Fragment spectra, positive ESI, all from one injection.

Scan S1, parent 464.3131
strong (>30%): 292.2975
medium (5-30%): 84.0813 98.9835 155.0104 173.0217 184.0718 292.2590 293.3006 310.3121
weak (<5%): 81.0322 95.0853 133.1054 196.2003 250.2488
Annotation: Likely formula C23H46NO6P ([M+H]+, ion C23H47NO6P+). Class: Glycerophospholipids. Estimated probability 0.95. tR 6.9 min.
Structure candidates for C23H46NO6P [M+H]+, most likely first: CCCCCC=CCC=CCCCCCCCCNCCOP(=O)(O)OCC(O)CO (in silico) 0.14; something else 0.86
Assigned peaks: 84.0813 C5H10N+; 98.9835 H4O4P+; 155.0104 C3H8O5P+; 292.2975 C20H38N+

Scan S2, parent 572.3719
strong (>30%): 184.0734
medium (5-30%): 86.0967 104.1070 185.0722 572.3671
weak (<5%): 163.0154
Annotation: Lipid: LPC 22:4 (C30H54NO7P, [M+H]+). tR 6.9 min.
Assigned peaks: 86.0967 C5H12N+; 104.1070 C5H14NO+; 572.3671 C30H55NO7P+ precursor

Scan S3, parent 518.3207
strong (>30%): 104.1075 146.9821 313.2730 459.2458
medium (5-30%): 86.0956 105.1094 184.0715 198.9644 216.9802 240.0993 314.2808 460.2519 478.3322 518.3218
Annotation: C24H50NO7P, [M+Na]+: LPC 16:0 or an isomer (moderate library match). tR 6.7 min.
Assigned peaks: 86.0956 C5H12N+; 104.1075 C5H14NO+; 146.9821 C2H5NaO4P+; 313.2730 C19H37O3+; 459.2458 C21H41NaO7P+; 518.3218 C24H50NNaO7P+ precursor

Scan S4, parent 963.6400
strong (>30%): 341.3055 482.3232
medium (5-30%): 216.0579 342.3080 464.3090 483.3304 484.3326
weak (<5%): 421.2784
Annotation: The ion is C46H97N2O14P2+. Estimated probability 0.95. tR 7.2 min.

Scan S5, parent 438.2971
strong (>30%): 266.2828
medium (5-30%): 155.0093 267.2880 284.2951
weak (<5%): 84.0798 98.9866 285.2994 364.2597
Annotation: LPE O-16:1, C21H44NO6P, [M+H]+ (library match). tR 6.8 min.
Assigned peaks: 84.0798 C5H10N+; 155.0093 C3H8O5P+; 266.2828 C18H36N+; 284.2951 C18H38NO+; 364.2597 C18H39NO4P+

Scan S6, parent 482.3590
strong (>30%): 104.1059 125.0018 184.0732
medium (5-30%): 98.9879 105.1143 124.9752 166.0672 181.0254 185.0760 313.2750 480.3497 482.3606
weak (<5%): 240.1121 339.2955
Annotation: [M+H]+ of C24H52NO6P. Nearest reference: LPC O-16:0; the fit is partial. tR 6.9 min.
Assigned peaks: 104.1059 C5H14NO+; 482.3606 C24H53NO6P+ precursor

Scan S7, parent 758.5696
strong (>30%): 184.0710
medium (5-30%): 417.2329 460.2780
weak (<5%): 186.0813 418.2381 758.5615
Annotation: Fragments are those of a phosphatidylcholine. Mass fits PC 34:2, C42H80NO8P, as [M+H]+. Only the total of carbons and double bonds is known. tR 6.8 min.
Assigned peaks: 460.2780 C23H43NO6P+; 758.5615 C42H81NO8P+ precursor

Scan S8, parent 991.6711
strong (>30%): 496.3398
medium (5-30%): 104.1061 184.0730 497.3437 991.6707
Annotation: The ion is C48H101N2O14P2+. Estimated probability 0.98. tR 6.7 min.
Assigned peaks: 104.1061 C5H14NO+; 991.6707 C48H101N2O14P2+ precursor

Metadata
Species: Mus musculus
Instrument: maXis
Sample: material: esophagus; background: antibiotic treated (ampicillin, vancomycin, neomycin, metronidazole); health: healthy; method: C18 reverse phase, ESI positive, maXis Impact HD; extract: methanol-water (7:3); treatment: gavage of Tyrosocholic acid
Dataset: Antibiotic Mice All Tissue
